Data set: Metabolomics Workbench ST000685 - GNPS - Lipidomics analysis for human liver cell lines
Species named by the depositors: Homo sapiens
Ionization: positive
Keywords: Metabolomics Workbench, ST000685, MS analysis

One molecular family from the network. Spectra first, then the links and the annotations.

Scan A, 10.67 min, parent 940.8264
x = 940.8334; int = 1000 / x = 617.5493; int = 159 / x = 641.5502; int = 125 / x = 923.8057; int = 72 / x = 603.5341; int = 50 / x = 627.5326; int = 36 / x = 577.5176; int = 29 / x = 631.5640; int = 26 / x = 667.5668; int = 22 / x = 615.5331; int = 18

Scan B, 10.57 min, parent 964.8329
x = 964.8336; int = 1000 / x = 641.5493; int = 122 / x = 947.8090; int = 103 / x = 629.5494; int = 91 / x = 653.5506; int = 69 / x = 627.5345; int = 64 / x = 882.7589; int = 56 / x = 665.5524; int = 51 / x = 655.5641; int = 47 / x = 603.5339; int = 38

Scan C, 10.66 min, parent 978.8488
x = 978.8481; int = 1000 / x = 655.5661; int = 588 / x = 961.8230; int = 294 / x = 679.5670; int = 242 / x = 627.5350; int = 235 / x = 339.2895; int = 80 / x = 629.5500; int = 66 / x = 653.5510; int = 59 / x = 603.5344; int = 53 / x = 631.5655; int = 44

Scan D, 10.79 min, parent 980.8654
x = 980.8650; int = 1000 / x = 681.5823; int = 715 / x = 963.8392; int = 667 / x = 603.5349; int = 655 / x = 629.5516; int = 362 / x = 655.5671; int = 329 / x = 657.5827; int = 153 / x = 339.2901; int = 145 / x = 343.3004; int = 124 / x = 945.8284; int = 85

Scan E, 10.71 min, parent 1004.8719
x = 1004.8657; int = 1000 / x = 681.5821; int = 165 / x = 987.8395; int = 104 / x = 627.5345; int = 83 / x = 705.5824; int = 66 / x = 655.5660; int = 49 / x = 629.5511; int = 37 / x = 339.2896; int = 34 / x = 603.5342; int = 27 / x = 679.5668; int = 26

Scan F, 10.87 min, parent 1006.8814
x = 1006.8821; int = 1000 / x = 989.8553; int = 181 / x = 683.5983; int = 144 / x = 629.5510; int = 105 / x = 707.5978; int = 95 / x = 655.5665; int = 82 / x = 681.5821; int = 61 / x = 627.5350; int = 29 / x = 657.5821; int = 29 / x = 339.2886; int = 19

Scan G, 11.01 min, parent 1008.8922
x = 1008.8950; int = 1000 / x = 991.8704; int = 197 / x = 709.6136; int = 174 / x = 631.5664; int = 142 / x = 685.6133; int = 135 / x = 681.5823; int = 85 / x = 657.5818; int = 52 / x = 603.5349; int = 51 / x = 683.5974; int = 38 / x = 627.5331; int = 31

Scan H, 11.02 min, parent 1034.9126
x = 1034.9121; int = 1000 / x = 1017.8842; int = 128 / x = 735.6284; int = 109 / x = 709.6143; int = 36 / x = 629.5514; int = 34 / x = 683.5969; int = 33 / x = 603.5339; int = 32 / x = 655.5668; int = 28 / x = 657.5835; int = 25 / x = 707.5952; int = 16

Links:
F vs E: delta m/z 2.0095, +H2
G vs F: delta m/z 2.0107, +H2
F vs C: delta m/z 28.0327, +C2H4
F vs D: delta m/z 26.0160, +C2H2
H vs F: delta m/z 28.0312, +C2H4
F vs B: delta m/z 42.0485, +C3H6
G vs A: delta m/z 68.0657, +C5H8

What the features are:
F: [M+NH4]+ of TG 62:7, C65H112O6 (rule-based lipid annotation).
E: Tentative composition C65H114NO6+.
G: Main product ions: 991.8704 C65H115O6+, 709.6136 C47H81O4+, 685.6133 C45H81O4+, 631.5664 C41H75O4+. [M+NH4]+ of TG 62:6, C65H114O6 (rule-based lipid annotation).
C: triacylglycerol; TG 60:7; C63H108O6; [M+NH4]+.
D: Level 3: TG 60:6 | C63H110O6 | [M+NH4]+. Only the total of carbons and double bonds is known.
H: Assigned ions: 1017.8842 C67H117O6+, 735.6284 C49H83O4+, 709.6143 C47H81O4+. Likely formula C67H116O6 ([M+NH4]+, ion C67H120NO6+). Likely class: Glycerolipids. Confidence 0.95.
B: Lipid: TG 59:7 (C62H106O6, [M+NH4]+).
A: Likely formula C60H106O6 ([M+NH4]+, ion C60H110NO6+). Likely class: Glycerolipids. Confidence 0.97.
